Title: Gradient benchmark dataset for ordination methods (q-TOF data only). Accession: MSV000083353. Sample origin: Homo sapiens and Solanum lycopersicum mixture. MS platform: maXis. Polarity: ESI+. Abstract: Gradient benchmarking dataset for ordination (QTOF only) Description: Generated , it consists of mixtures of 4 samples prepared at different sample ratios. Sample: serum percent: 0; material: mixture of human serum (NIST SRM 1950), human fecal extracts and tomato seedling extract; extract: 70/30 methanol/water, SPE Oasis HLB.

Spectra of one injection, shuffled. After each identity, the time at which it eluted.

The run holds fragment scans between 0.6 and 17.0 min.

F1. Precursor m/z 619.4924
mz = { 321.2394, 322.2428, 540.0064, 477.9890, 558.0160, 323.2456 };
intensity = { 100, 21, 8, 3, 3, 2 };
ion = ["C18H34NaO3+", "", "", "", "", ""]
F2. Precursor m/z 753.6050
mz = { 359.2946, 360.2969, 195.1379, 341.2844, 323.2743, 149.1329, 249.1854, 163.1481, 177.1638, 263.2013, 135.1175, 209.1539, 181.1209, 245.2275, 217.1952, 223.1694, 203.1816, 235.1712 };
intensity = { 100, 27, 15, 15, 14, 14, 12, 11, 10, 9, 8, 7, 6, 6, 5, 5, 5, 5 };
ion = ["C24H39O2+", "", "C12H19O2+", "C24H37O+", "C24H35+", "C11H17+", "C16H25O2+", "C12H19+", "C13H21+", "C17H27O2+", "C10H15+", "C13H21O2+", "", "C18H29+", "C16H25+", "C14H23O2+", "", ""]
F3. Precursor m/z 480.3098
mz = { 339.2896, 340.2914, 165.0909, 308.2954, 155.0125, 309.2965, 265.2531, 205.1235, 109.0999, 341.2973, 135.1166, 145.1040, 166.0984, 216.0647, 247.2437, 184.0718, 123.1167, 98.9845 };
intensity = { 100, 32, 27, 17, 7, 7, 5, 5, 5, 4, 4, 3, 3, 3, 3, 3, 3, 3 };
ion = ["C21H39O3+ (C2H8NO4P lost)", "", "C10H13O2+", "C20H38NO+ (C3H9O6P lost)", "", "", "C18H33O+", "C13H17O2+", "", "", "", "", "", "", "", "", "", ""]
F4. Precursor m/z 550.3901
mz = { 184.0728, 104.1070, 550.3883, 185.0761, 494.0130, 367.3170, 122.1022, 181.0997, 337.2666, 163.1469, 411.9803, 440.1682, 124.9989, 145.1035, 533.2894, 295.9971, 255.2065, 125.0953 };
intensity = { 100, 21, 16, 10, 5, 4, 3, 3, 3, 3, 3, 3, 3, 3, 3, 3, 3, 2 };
ion = ["C5H15NO4P+", "C5H14NO+", "C28H57NO7P+ precursor", "", "", "", "", "", "", "", "", "", "", "", "", "", "", ""]
F5. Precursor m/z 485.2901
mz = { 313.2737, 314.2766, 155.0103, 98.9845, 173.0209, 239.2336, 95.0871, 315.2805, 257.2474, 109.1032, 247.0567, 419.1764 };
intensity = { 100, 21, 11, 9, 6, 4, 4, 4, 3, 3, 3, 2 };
ion = ["C19H37O3+ (C3H9O6P lost)", "", "C3H8O5P+", "", "C3H10O6P+", "", "", "", "C16H33O2+", "", "C6H16O8P+", ""]
F6. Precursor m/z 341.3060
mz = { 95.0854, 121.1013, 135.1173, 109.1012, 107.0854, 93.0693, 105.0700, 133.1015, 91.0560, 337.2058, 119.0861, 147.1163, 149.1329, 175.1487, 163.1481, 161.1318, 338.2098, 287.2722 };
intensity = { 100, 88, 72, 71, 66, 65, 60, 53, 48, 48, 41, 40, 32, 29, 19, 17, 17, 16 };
ion = ["C7H11+", "C9H13+", "C10H15+", "C8H13+", "C8H11+", "C7H9+", "C8H9+", "C10H13+", "", "", "C9H11+", "C11H15+ (C10H26O3 lost)", "C11H17+ (C10H24O3 lost)", "C13H19+ (C8H22O3 lost)", "C12H19+ (C9H22O3 lost)", "C12H17+ (C9H24O3 lost)", "", "C21H35+ (3 H2O lost)"]
F7. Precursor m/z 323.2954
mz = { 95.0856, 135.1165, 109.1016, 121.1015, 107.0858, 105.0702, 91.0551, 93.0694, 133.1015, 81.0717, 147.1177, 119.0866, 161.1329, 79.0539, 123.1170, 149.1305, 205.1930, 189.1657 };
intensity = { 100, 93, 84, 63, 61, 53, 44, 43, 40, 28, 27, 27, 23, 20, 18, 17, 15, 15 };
ion = ["C7H11+", "C10H15+ (C11H24O2 lost)", "C8H13+", "C9H13+", "C8H11+", "C8H9+", "C7H7+", "C7H9+", "C10H13+ (C11H26O2 lost)", "", "C11H15+ (C10H24O2 lost)", "C9H11+", "C12H17+ (C9H22O2 lost)", "C6H7+", "C9H15+", "", "", ""]
F8. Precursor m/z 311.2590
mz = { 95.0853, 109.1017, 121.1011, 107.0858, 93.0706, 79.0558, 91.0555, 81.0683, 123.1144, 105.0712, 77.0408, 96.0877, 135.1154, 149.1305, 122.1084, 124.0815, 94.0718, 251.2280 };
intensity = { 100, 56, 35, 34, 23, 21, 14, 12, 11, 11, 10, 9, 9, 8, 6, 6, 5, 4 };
ion = ["C7H11+", "C8H13+", "C9H13+ (C10H22O3 lost)", "C8H11+", "C7H9+", "", "", "", "", "", "", "", "", "", "", "", "", ""]
F9. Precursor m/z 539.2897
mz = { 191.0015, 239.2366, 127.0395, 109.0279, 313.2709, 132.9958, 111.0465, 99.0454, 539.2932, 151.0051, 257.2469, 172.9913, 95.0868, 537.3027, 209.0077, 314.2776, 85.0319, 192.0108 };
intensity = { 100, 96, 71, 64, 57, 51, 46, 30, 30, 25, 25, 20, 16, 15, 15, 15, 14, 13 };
ion = ["C6H7O5S+", "C16H31O+", "C6H7O3+", "C6H5O2+", "", "C4H5O3S+", "", "", "C25H47O10S+ precursor", "", "C16H33O2+", "C6H5O4S+", "", "", "C9H5O6+", "", "", ""]
F10. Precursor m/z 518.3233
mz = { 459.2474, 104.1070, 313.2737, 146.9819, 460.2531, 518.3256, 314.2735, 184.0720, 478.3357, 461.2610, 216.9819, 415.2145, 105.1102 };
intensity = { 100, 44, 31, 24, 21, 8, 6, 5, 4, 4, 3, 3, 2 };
ion = ["C21H41NaO7P+ (C3H9N lost)", "C5H14NO+", "C19H37O3+", "C2H5NaO4P+", "", "C24H50NNaO7P+ precursor", "", "", "", "", "", "", ""]
F11. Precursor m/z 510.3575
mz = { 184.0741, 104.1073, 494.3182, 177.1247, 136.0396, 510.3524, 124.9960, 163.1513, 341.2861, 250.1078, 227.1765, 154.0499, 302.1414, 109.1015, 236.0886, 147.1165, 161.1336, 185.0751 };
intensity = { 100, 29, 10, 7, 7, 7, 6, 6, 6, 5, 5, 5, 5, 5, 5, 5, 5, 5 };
ion = ["C5H15NO4P+", "C5H14NO+", "", "", "C7H6NO2+", "C25H53NO7P+ precursor", "", "", "", "", "", "C7H8NO3+", "", "C8H13+", "", "C11H15+", "C12H17+", ""]
F12. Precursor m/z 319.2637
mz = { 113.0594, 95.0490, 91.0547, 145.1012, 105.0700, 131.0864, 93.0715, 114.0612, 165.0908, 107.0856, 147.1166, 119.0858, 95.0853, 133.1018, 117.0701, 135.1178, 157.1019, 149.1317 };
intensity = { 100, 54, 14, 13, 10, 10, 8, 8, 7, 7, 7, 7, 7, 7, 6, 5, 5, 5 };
ion = ["C6H9O2+", "C6H7O+", "C7H7+", "C11H13+ (C10H22O2 lost)", "C8H9+", "C10H11+ (C11H24O2 lost)", "", "", "C10H13O2+ (C11H22 lost)", "C8H11+", "C11H15+ (C10H20O2 lost)", "C9H11+", "C7H11+", "C10H13+ (C11H22O2 lost)", "C9H9+", "C10H15+ (C11H20O2 lost)", "C12H13+ (C9H22O2 lost)", "C11H17+ (C10H18O2 lost)"]
F13. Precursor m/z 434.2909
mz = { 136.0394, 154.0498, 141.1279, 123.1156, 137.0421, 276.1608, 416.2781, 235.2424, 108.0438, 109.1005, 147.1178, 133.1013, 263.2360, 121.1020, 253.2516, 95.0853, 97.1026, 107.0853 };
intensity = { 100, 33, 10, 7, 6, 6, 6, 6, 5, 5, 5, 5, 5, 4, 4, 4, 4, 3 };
ion = ["C7H6NO2+", "C7H8NO3+", "C9H17O+", "", "", "C16H22NO3+ (C9H18O2 lost)", "C25H38NO4+ (H2O lost)", "C17H31+ (C8H9NO5 lost)", "C6H6NO+", "C8H13+", "C11H15+", "C10H13+", "C18H31O+ (C7H9NO4 lost)", "C9H13+", "C17H33O+ (C8H7NO4 lost)", "", "", ""]
F14. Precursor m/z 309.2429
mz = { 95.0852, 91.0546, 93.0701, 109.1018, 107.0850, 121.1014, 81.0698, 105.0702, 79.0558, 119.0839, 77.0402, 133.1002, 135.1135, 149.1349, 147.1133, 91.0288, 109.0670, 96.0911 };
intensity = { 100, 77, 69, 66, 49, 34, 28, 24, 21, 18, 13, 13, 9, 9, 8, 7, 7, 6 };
ion = ["C7H11+", "C7H7+", "C7H9+", "C8H13+", "C8H11+", "C9H13+ (C10H20O3 lost)", "C6H9+", "C8H9+", "", "", "", "", "", "", "", "", "", ""]
F15. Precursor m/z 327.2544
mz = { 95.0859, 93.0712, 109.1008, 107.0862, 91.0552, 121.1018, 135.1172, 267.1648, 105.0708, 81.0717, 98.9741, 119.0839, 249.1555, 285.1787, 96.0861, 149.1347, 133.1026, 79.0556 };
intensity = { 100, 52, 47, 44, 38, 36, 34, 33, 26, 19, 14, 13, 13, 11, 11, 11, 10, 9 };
ion = ["C7H11+", "", "C8H13+", "C8H11+", "C7H7+", "C9H13+", "C10H15+ (C9H20O4 lost)", "", "C8H9+", "", "", "", "", "", "", "", "", ""]
F16. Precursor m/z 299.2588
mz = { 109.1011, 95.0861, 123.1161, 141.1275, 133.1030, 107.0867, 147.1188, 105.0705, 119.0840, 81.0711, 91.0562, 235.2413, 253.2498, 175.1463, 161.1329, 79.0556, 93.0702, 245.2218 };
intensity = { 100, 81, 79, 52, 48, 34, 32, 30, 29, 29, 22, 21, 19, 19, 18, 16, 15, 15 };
ion = ["C8H13+ (C10H22O3 lost)", "C7H11+", "C9H15+ (C9H20O3 lost)", "C9H17O+ (C9H18O2 lost)", "", "", "", "C8H9+ (C10H26O3 lost)", "", "", "", "C17H31+ (CH2O2 + H2O lost)", "", "", "C12H17+ (C6H18O3 lost)", "", "C7H9+", ""]
F17. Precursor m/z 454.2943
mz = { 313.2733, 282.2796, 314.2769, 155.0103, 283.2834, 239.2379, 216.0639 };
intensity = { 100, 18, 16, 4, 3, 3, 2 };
ion = ["C19H37O3+ (C2H8NO4P lost)", "C18H36NO+ (C3H9O6P lost)", "", "C3H8O5P+", "", "", ""]
F18. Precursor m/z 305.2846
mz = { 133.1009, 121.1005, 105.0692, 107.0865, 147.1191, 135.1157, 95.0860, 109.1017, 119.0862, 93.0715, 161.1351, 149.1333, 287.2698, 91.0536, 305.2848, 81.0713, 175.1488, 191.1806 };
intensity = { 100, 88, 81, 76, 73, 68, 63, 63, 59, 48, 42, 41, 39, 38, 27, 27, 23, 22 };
ion = ["C10H13+ (C11H24O lost)", "C9H13+ (C12H24O lost)", "C8H9+", "C8H11+ (C13H26O lost)", "", "", "C7H11+", "C8H13+ (C13H24O lost)", "C9H11+ (C12H26O lost)", "", "", "C11H17+ (C10H20O lost)", "", "C7H7+", "C21H37O+ precursor", "", "C13H19+ (C8H18O lost)", ""]

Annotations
F1 (619.4924): Composition C36H68NaO6+; not identified further. Observed at 9.0 min.
F2 (753.6050): Composition C48H81O6+; not identified further. Observed at 8.1 min.
F3 (480.3098): Lipid: LPE 18:1 (C23H46NO7P, [M+H]+). Observed at 7.3 min.
F4 (550.3901): LPC 20:1, C28H56NO7P, [M+H]+; lysophosphatidylcholine by its class-specific fragments. Observed at 8.8 min.
F5 (485.2901): [M+H]+ of LPG 16:0, C22H45O9P; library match, given at the level the spectrum supports. Observed at 7.1 min.
F6 (341.3060): Composition C21H41O3+; not identified further. (p = 0.99). Observed at 9.1 min.
F7 (323.2954): Composition C21H39O2+; not identified further. (p = 0.97). Observed at 9.1 min.
F8 (311.2590): Composition C19H35O3+; not identified further. This ion alone may not settle the call. (p = 0.97). Observed at 8.6 min.
F9 (539.2897): Composition C25H47O10S+; not identified further. This ion alone may not settle the call. (p = 0.96). Observed at 6.7 min.
F10 (518.3233): Lipid LPC 16:0 (C24H50NO7P, [M+Na]+); chains and positions are not fixed. Observed at 7.1 min.
F11 (510.3575): Lipid: LPC 17:0 (C25H52NO7P, [M+H]+). Observed at 7.8 min.
F12 (319.2637): Composition C21H35O2+; not identified further. Observed at 8.9 min.
F13 (434.2909): Composition C25H40NO5+; not identified further. Observed at 9.0 min.
F14 (309.2429): Composition C19H33O3+; not identified further. (p = 0.99). Observed at 7.0 min.
F15 (327.2544): Composition C19H35O4+; not identified further. This ion alone may not settle the call. (p = 0.93). Observed at 7.0 min.
F16 (299.2588): Composition C18H35O3+; not identified further. This ion alone may not settle the call. Observed at 9.0 min.
F17 (454.2943): Lipid: LPE 16:0 (C21H44NO7P, [M+H]+). Observed at 7.0 min.
F18 (305.2846): Composition C21H37O+; not identified further. This ion alone may not settle the call. (p = 0.95). Observed at 9.1 min.
